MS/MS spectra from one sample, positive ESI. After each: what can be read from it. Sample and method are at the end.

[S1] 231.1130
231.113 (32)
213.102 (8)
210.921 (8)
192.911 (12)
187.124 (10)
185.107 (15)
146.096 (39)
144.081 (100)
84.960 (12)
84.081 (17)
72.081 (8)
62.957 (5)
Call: Ion C13H15N2O2+, likely [M+H]+ of C13H14N2O2; structure open. tR 112 s.
Fragment ions: 72.081 = C4H10N+ | 84.081 = C5H10N+ | 144.081 = C10H10N+ | 146.096 = C10H12N+ | 185.107 = C12H13N2+ | 187.124 = C12H15N2+ | 213.102 = C13H13N2O+ | 231.113 = C13H15N2O2+ (precursor)

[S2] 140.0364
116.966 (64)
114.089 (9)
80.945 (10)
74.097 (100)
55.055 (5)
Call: Unassigned. tR 127 s.

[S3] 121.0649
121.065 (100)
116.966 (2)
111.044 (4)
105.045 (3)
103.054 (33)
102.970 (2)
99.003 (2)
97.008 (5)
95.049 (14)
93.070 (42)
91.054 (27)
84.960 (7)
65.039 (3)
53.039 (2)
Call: The ion is C8H9O+. tR 106 s.
Fragment ions: 53.039 = C4H5+ | 65.039 = C5H5+ | 91.054 = C7H7+ | 93.070 = C7H9+ | 95.049 = C6H7O+ | 103.054 = C8H7+ | 121.065 = C8H9O+ (precursor)

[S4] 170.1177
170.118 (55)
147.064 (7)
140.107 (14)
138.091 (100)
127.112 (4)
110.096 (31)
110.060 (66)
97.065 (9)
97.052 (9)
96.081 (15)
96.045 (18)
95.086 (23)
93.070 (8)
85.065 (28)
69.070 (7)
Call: The ion is C9H16NO2+. tR 128 s.
Fragment ions: 69.070 = C5H9+ | 85.065 = C5H9O+ | 93.070 = C7H9+ | 95.086 = C7H11+ | 96.045 = C5H6NO+ | 96.081 = C6H10N+ | 97.065 = C6H9O+ | 110.060 = C6H8NO+ | 110.096 = C7H12N+ | 127.112 = C8H15O+ | 138.091 = C8H12NO+ | 140.107 = C8H14NO+ | 170.118 = C9H16NO2+ (precursor)

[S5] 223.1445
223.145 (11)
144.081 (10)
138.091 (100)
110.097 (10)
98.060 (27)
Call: The ion is C12H19N2O2+. tR 142 s.
Fragment ions: 98.060 = C5H8NO+ | 110.097 = C7H12N+ | 138.091 = C8H12NO+ | 144.081 = C10H10N+ | 223.145 = C12H19N2O2+ (precursor)

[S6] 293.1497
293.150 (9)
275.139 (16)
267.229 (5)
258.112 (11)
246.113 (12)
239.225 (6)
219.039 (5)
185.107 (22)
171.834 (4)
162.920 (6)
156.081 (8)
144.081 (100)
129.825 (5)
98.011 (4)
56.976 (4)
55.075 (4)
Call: Ion C15H21N2O4+, likely [M+H]+ of C15H20N2O4; structure open. tR 105 s.
Candidates for C15H20N2O4 [M+H]+, with the chance of each: 2-[2-(1H-indol-3-yl)ethylamino]oxane-3,4,5-triol, OC1COC(NCCc2c[nH]c3ccccc23)C(O)C1O 0.08 | OCC(O)C(O)C(O)C1NCCc2c1[nH]c1ccccc21 (in silico) 0.08 | other 0.84
Fragment ions: 144.081 = C10H10N+ | 156.081 = C11H10N+ | 185.107 = C12H13N2+ | 246.113 = C14H16NO3+ | 258.112 = C15H16NO3+ | 275.139 = C15H19N2O3+ | 293.150 = C15H21N2O4+ (precursor)

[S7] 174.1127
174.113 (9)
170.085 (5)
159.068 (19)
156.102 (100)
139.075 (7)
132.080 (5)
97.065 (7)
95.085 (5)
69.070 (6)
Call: Ion C8H16NO3+, likely [M+H]+ of C8H15NO3; structure open. tR 87 s.
Candidates for C8H15NO3 [M+H]+, with the chance of each: swainsonine, OC1CN2CCCC(O)C2C1O 0.47 | other 0.53
Fragment ions: 69.070 = C5H9+ | 95.085 = C7H11+ | 97.065 = C6H9O+ | 139.075 = C8H11O2+ | 156.102 = C8H14NO2+ | 174.113 = C8H16NO3+ (precursor)

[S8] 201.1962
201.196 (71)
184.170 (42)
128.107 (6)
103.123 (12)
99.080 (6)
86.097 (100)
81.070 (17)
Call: [M+H]+ of C11H24N2O; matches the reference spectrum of CCCCCC(=O)NCCCCCN. tR 130 s.
Fragment ions: 81.070 = C6H9+ | 86.097 = C5H12N+ from *CCCCCN | 99.080 = C6H11O+ from *C(=O)CCCCC | 103.123 = C5H15N2+ from *NCCCCCN | 128.107 = C7H14NO+ from *CNC(=O)CCCCC | 184.170 = C11H22NO+ | 201.196 = C11H25N2O+ (precursor)

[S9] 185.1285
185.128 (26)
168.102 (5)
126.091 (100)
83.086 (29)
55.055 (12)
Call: The ion is C9H17N2O2+. tR 94 s.
Fragment ions: 55.055 = C4H7+ | 83.086 = C6H11+ | 126.091 = C7H12NO+ | 168.102 = C9H14NO2+ | 185.128 = C9H17N2O2+ (precursor)

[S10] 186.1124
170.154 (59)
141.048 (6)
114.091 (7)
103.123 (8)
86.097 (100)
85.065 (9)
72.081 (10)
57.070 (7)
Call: The ion is C9H16NO3+. tR 90 s.
Fragment ions: 57.070 = C4H9+ | 72.081 = C4H10N+ | 85.065 = C5H9O+ | 86.097 = C5H12N+ | 114.091 = C6H12NO+

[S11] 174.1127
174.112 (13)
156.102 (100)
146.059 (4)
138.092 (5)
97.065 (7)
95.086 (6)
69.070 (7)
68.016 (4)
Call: Ion C8H16NO3+, likely [M+H]+ of C8H15NO3; structure open. tR 109 s.
Fragment ions: 69.070 = C5H9+ | 95.086 = C7H11+ | 97.065 = C6H9O+ | 138.092 = C8H12NO+ | 156.102 = C8H14NO2+ | 174.112 = C8H16NO3+ (precursor)

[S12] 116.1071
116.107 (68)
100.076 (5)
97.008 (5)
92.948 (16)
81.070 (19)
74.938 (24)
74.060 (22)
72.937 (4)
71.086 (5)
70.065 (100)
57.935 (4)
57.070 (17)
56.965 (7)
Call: The ion is C6H14NO+. Class: Fatty Acyls. tR 133 s.
Fragment ions: 57.070 = C4H9+ | 70.065 = C4H8N+ | 71.086 = C5H11+ | 74.060 = C3H8NO+ | 81.070 = C6H9+ | 100.076 = C5H10NO+ | 116.107 = C6H14NO+ (precursor)

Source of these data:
Source given for the study: environmental samples
Instrument: Q Exactive
Study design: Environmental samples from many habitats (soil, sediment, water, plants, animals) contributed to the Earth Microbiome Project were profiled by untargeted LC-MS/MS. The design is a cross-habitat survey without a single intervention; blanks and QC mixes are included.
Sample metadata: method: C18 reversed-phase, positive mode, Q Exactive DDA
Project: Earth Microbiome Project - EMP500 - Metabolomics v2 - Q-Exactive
